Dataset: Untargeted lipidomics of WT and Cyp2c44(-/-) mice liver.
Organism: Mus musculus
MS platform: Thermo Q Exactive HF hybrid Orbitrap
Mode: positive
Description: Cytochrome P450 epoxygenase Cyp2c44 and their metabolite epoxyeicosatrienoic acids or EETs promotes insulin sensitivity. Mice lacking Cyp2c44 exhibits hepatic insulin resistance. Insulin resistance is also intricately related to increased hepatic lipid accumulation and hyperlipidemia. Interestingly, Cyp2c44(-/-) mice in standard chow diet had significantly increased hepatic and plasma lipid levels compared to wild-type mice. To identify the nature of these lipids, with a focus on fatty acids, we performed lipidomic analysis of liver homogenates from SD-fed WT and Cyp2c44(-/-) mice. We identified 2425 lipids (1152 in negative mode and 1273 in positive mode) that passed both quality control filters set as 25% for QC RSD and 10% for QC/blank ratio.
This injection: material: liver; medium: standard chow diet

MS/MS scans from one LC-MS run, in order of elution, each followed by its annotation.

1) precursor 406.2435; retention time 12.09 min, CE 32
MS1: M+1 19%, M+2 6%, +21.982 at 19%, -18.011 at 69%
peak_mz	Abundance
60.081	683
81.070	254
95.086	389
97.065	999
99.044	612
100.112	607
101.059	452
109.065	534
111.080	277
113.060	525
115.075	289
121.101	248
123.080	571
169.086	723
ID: Composition C19H36NO8+; not identified further. (p = 0.91).
Annotated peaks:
81.070 C6H9+
95.086 C7H11+
97.065 C6H9O+
99.044 C5H7O2+
101.059 C5H9O2+
109.065 C7H9O+
111.080 C7H11O+
113.060 C6H9O2+
115.075 C6H11O2+
169.086 C9H13O3+

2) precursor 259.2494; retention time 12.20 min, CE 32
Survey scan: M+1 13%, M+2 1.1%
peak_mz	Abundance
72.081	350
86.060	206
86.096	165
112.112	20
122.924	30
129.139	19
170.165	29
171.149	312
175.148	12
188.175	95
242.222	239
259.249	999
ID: C13H31N4O+; most likely C13H30N4O as [M+H]+. No structure assigned. (p = 1.00).
Annotated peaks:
72.081 C4H10N+
86.060 C4H8NO+
86.096 C5H12N+
112.112 C7H14N+
129.139 C7H17N2+
170.165 C9H20N3+ loss of C4H11NO
171.149 C9H19N2O+ loss of C4H12N2
188.175 C9H22N3O+ loss of C4H9N
242.222 C13H28N3O+ loss of NH3
259.249 C13H31N4O+ (precursor)
Chance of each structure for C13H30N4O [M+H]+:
0.21 2-amino-N-[3-(4-aminobutylamino)propyl]-4-methylpentanamide, CC(C)CC(N)C(=O)NCCCNCCCCN
0.10 CCC(C)C(N)C(=O)NCCCNCCCCN (in silico)
0.69 something else

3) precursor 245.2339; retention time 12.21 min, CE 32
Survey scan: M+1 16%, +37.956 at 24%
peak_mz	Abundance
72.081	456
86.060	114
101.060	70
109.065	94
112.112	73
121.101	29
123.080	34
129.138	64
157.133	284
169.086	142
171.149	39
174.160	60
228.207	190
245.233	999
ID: C12H29N4O+; most likely C12H28N4O as [M+H]+. No structure assigned. (p = 0.99).
Annotated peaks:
72.081 C4H10N+
86.060 C4H8NO+
109.065 C7H9O+
112.112 C7H14N+
129.138 C7H17N2+
157.133 C8H17N2O+ loss of C4H12N2
171.149 C9H19N2O+ loss of C3H10N2
174.160 C8H20N3O+ loss of C4H9N
228.207 C12H26N3O+ loss of NH3
245.233 C12H29N4O+ (precursor)
Chance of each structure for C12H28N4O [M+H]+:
0.40 2-amino-N-[3-(4-aminobutylamino)propyl]-3-methylbutanamide, CC(C)C(N)C(=O)NCCCNCCCCN
0.05 CC(=O)NCCCNCCCNCCCCN
0.55 something else

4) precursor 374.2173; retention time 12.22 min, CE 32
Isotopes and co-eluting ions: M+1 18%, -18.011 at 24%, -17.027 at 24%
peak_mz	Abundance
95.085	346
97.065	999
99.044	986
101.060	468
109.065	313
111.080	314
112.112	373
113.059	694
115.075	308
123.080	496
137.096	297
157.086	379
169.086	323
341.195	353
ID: Composition C18H32NO7+; not identified further. (p = 0.93).
Annotated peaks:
95.085 C7H11+
97.065 C6H9O+
99.044 C5H7O2+
101.060 C5H9O2+
109.065 C7H9O+
111.080 C7H11O+
113.059 C6H9O2+
115.075 C6H11O2+
137.096 C9H13O+
157.086 C8H13O3+
169.086 C9H13O3+

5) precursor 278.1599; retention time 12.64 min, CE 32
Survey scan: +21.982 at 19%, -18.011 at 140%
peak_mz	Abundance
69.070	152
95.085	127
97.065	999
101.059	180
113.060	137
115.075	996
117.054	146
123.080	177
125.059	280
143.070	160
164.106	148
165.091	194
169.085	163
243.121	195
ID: Composition C12H24NO6+; not identified further. (p = 0.96).
Annotated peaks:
69.070 C5H9+
95.085 C7H11+
97.065 C6H9O+
101.059 C5H9O2+
113.060 C6H9O2+
115.075 C6H11O2+
117.054 C5H9O3+
125.059 C7H9O2+
143.070 C7H11O3+
164.106 C10H14NO+
165.091 C10H13O2+
169.085 C9H13O3+
243.121 C12H19O5+ loss of H2O + NH3

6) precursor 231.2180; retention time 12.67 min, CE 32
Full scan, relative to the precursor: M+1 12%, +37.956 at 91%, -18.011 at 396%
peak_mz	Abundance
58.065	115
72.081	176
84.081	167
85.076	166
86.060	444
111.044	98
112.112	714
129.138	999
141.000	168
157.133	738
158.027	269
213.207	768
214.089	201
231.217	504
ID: C11H27N4O+; most likely C11H26N4O as [M+H]+. No structure assigned. (p = 0.92).
Annotated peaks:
58.065 C3H8N+
72.081 C4H10N+
84.081 C5H10N+
85.076 C4H9N2+
86.060 C4H8NO+
112.112 C7H14N+
129.138 C7H17N2+
157.133 C8H17N2O+ loss of C3H10N2
213.207 C11H25N4+ loss of H2O
231.217 C11H27N4O+ (precursor)
Chance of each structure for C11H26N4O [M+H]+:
0.17 N-[3-[4-(3-aminopropylamino)butylamino]propyl]formamide, NCCCNCCCCNCCCNC=O (in silico)
0.08 N-[2-[4-(3-aminopropylamino)butylamino]ethyl]acetamide, CC(=O)NCCNCCCCNCCCN
0.75 something else

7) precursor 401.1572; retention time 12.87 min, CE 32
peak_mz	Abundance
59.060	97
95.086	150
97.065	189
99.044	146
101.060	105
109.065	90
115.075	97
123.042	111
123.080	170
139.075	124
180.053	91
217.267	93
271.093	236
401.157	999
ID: C17H30KO8+; most likely C17H30O8 as [M+K]+. No structure assigned. This ion alone may not settle the call. (p = 0.90).
Annotated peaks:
95.086 C7H11+
97.065 C6H9O+
99.044 C5H7O2+
101.060 C5H9O2+
109.065 C7H9O+
115.075 C6H11O2+
139.075 C8H11O2+
271.093 C11H20KO5+
401.157 C17H30KO8+ (precursor)

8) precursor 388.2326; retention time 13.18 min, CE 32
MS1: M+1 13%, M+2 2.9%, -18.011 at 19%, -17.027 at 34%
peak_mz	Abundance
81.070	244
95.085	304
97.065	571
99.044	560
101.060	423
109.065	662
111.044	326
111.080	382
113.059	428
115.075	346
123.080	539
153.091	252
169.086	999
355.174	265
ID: Composition C19H34NO7+; not identified further. This ion alone may not settle the call. (p = 0.91).
Annotated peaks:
81.070 C6H9+
95.085 C7H11+
97.065 C6H9O+
99.044 C5H7O2+
101.060 C5H9O2+
109.065 C7H9O+
111.044 C6H7O2+
111.080 C7H11O+
113.059 C6H9O2+
115.075 C6H11O2+
153.091 C9H13O2+
169.086 C9H13O3+

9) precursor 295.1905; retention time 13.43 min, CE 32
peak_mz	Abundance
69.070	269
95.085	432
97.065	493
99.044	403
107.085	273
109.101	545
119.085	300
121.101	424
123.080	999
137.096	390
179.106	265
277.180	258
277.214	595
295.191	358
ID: Composition C17H27O4+; not identified further. (p = 0.99).
Annotated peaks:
69.070 C5H9+
95.085 C7H11+
97.065 C6H9O+
99.044 C5H7O2+
107.085 C8H11+
109.101 C8H13+
119.085 C9H11+
137.096 C9H13O+
179.106 C11H15O2+
277.180 C17H25O3+ loss of H2O
295.191 C17H27O4+ (precursor)

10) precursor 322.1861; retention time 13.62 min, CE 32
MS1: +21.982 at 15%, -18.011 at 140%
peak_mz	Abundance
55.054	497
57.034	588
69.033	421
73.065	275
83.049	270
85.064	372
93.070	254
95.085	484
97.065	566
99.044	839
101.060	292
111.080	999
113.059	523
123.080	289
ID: C14H28NO7+; most likely C14H24O7 as [M+NH4]+. No structure assigned. (p = 0.94).
Annotated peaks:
55.054 C4H7+
57.034 C3H5O+
69.033 C4H5O+
73.065 C4H9O+
83.049 C5H7O+
85.064 C5H9O+
93.070 C7H9+
95.085 C7H11+
97.065 C6H9O+
99.044 C5H7O2+
101.060 C5H9O2+
111.080 C7H11O+
113.059 C6H9O2+

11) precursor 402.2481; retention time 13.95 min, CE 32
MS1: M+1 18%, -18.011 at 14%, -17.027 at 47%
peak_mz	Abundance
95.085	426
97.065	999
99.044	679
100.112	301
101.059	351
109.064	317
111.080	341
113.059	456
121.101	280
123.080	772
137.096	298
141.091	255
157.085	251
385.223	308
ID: Best ion formula, uncertain: C20H36NO7+. (p = 0.80).
Annotated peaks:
95.085 C7H11+
97.065 C6H9O+
99.044 C5H7O2+
101.059 C5H9O2+
109.064 C7H9O+
111.080 C7H11O+
113.059 C6H9O2+
137.096 C9H13O+
141.091 C8H13O2+
157.085 C8H13O3+
385.223 C20H33O7+ loss of NH3

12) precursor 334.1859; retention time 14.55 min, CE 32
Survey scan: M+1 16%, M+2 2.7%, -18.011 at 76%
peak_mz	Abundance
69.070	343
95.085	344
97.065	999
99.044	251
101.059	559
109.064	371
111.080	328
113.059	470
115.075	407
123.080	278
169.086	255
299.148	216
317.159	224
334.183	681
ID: Unassigned.

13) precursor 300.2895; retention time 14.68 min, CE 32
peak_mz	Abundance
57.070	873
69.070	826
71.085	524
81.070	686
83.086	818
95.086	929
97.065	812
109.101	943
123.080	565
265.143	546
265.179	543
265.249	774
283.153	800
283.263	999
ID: Composition C18H38NO2+; not identified further. (p = 1.00).
Annotated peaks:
57.070 C4H9+
69.070 C5H9+
71.085 C5H11+
81.070 C6H9+
83.086 C6H11+
95.086 C7H11+
97.065 C6H9O+
109.101 C8H13+
283.263 C18H35O2+ loss of NH3

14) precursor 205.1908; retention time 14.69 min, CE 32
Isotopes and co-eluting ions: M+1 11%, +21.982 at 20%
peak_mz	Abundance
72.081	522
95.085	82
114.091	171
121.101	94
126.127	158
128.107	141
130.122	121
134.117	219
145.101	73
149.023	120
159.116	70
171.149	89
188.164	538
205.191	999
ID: C10H25N2O2+; most likely C10H24N2O2 as [M+H]+. No structure assigned. (p = 0.92).
Annotated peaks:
72.081 C4H10N+
95.085 C7H11+
126.127 C8H16N+ loss of C2H9NO2
128.107 C7H14NO+ loss of C3H11NO
130.122 C7H16NO+ loss of C3H9NO
134.117 C6H16NO2+ loss of C4H9N
171.149 C9H19N2O+ loss of CH6O
188.164 C10H22NO2+ loss of NH3
205.191 C10H25N2O2+ (precursor)

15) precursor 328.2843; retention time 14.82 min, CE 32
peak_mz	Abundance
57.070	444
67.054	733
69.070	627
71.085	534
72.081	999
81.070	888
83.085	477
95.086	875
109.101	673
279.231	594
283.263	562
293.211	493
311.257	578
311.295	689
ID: Composition C19H38NO3+; not identified further. (p = 0.98).
Annotated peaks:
57.070 C4H9+
67.054 C5H7+
69.070 C5H9+
71.085 C5H11+
81.070 C6H9+
83.085 C6H11+
95.086 C7H11+
109.101 C8H13+
279.231 C18H31O2+ loss of CH7NO
283.263 C18H35O2+ loss of CH3NO
311.257 C19H35O3+ loss of NH3

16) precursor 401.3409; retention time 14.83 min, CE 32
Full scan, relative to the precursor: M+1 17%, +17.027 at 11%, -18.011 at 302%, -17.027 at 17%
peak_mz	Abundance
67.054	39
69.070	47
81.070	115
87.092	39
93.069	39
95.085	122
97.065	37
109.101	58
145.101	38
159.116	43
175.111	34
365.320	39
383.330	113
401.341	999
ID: Composition C27H45O2+; not identified further. (p = 1.00).
Annotated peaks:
67.054 C5H7+
69.070 C5H9+
81.070 C6H9+
93.069 C7H9+
95.085 C7H11+
97.065 C6H9O+
109.101 C8H13+
145.101 C11H13+
159.116 C12H15+
175.111 C12H15O+
365.320 C27H41+ loss of 2 H2O
383.330 C27H43O+ loss of H2O
401.341 C27H45O2+ (precursor)

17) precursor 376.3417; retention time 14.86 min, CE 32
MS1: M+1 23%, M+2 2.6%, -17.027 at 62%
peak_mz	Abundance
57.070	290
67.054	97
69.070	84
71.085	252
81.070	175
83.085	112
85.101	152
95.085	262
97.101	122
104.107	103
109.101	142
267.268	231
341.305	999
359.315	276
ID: Composition C21H46NO4+; not identified further. (p = 1.00).
Annotated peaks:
57.070 C4H9+
67.054 C5H7+
69.070 C5H9+
71.085 C5H11+
81.070 C6H9+
83.085 C6H11+
85.101 C6H13+
95.085 C7H11+
97.101 C7H13+
109.101 C8H13+
267.268 C18H35O+
341.305 C21H41O3+ loss of H2O + NH3
359.315 C21H43O4+ loss of NH3

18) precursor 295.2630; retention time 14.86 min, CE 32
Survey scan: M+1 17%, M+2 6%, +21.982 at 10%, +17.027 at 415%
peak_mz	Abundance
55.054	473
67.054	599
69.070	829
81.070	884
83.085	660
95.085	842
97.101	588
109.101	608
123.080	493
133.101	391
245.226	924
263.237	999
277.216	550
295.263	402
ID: Composition C19H35O2+; not identified further. (p = 1.00).
Annotated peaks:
55.054 C4H7+
67.054 C5H7+
69.070 C5H9+
81.070 C6H9+
83.085 C6H11+
95.085 C7H11+
97.101 C7H13+
109.101 C8H13+
133.101 C10H13+
245.226 C18H29+ loss of CH6O2
263.237 C18H31O+ loss of CH4O
295.263 C19H35O2+ (precursor)

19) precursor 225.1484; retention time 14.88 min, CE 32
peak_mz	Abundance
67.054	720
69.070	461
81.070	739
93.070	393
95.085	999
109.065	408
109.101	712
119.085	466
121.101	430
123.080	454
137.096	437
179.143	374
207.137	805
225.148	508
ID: Composition C13H21O3+; not identified further. (p = 0.99).
Annotated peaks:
67.054 C5H7+
69.070 C5H9+
81.070 C6H9+
93.070 C7H9+
95.085 C7H11+
109.065 C7H9O+
109.101 C8H13+
119.085 C9H11+
137.096 C9H13O+ loss of C4H8O2
179.143 C12H19O+ loss of CH2O2
207.137 C13H19O2+ loss of H2O
225.148 C13H21O3+ (precursor)

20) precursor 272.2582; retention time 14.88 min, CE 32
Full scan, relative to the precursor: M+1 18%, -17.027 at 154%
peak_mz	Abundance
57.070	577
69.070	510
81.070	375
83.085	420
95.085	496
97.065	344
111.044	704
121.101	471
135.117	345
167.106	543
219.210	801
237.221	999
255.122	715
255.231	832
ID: Composition C16H34NO2+; not identified further. (p = 1.00).
Annotated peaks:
57.070 C4H9+
69.070 C5H9+
81.070 C6H9+
83.085 C6H11+
95.085 C7H11+
97.065 C6H9O+
135.117 C10H15+
219.210 C16H27+ loss of 2 H2O + NH3
237.221 C16H29O+ loss of H2O + NH3
255.231 C16H31O2+ loss of NH3

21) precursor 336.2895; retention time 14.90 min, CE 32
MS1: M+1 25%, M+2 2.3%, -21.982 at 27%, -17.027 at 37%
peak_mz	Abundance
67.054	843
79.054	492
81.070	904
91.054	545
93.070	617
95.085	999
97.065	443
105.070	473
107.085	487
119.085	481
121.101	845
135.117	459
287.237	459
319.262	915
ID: Composition C21H38NO2+; not identified further. (p = 1.00).
Annotated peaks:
67.054 C5H7+
79.054 C6H7+
81.070 C6H9+
91.054 C7H7+
93.070 C7H9+
95.085 C7H11+
97.065 C6H9O+
105.070 C8H9+
107.085 C8H11+
119.085 C9H11+
135.117 C10H15+
287.237 C20H31O+ loss of CH7NO
319.262 C21H35O2+ loss of NH3

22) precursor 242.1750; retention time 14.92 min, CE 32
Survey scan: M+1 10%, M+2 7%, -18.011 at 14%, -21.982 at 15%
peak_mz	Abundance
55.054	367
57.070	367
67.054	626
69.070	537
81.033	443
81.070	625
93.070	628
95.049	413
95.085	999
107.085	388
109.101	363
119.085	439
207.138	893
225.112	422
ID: Composition C13H24NO3+; not identified further. (p = 1.00).
Annotated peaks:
55.054 C4H7+
57.070 C4H9+
67.054 C5H7+
69.070 C5H9+
81.033 C5H5O+
81.070 C6H9+
93.070 C7H9+
95.049 C6H7O+
95.085 C7H11+
107.085 C8H11+
109.101 C8H13+
119.085 C9H11+
207.138 C13H19O2+ loss of H2O + NH3

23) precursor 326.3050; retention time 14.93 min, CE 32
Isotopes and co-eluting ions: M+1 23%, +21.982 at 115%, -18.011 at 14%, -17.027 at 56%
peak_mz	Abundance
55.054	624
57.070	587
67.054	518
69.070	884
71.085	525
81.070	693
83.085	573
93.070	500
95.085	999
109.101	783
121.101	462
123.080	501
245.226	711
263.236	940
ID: Composition C20H40NO2+; not identified further. (p = 1.00).
Annotated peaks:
55.054 C4H7+
57.070 C4H9+
67.054 C5H7+
69.070 C5H9+
71.085 C5H11+
81.070 C6H9+
83.085 C6H11+
93.070 C7H9+
95.085 C7H11+
109.101 C8H13+
245.226 C18H29+ loss of C2H11NO2
263.236 C18H31O+ loss of C2H9NO

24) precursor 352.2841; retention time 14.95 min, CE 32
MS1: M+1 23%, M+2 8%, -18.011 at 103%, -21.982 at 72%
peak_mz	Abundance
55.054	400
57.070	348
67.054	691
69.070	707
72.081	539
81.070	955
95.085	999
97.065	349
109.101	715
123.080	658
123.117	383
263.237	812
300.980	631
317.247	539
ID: Composition C21H38NO3+; not identified further. (p = 0.99).
Annotated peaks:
55.054 C4H7+
57.070 C4H9+
67.054 C5H7+
69.070 C5H9+
81.070 C6H9+
95.085 C7H11+
97.065 C6H9O+
109.101 C8H13+
263.237 C18H31O+ loss of C3H7NO2
317.247 C21H33O2+ loss of H2O + NH3

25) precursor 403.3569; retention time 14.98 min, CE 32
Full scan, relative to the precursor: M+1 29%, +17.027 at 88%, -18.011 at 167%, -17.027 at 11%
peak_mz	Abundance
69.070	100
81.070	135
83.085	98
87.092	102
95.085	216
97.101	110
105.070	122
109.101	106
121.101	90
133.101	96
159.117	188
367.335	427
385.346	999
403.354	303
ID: C27H47O2+; most likely C27H46O2 as [M+H]+. No structure assigned. (p = 0.81).
Annotated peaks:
69.070 C5H9+
81.070 C6H9+
83.085 C6H11+
95.085 C7H11+
97.101 C7H13+
105.070 C8H9+
109.101 C8H13+
133.101 C10H13+
159.117 C12H15+
367.335 C27H43+ loss of 2 H2O
385.346 C27H45O+ loss of H2O
403.354 C27H47O2+ (precursor)
Chance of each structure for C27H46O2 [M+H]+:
0.15 CC(C)CCCC(C)C1CCC2C3CC4OC45CC(O)CCC5(C)C3CCC12C
0.12 4beta-hydroxy-cholesterol (LMST01010014), CC(C)CCCC(C)C1CCC2C3CC=C4C(O)C(O)CCC4(C)C3CCC12C
0.07 5Alpha-Cholestan-3Beta-Ol-6-One, CC(C)CCCC(C)C1CCC2C3CC(=O)C4CC(O)CCC4(C)C3CCC12C
0.05 CC(C)CCCC(C)C1CC(O)C2C3=C(CCC12C)C1(C)CCC(O)CC1CC3
0.03 CC(C)CCCC(C)C1CCC2C3CC(=O)C4CCC(O)CC4(C)C3CCC12C
0.58 something else
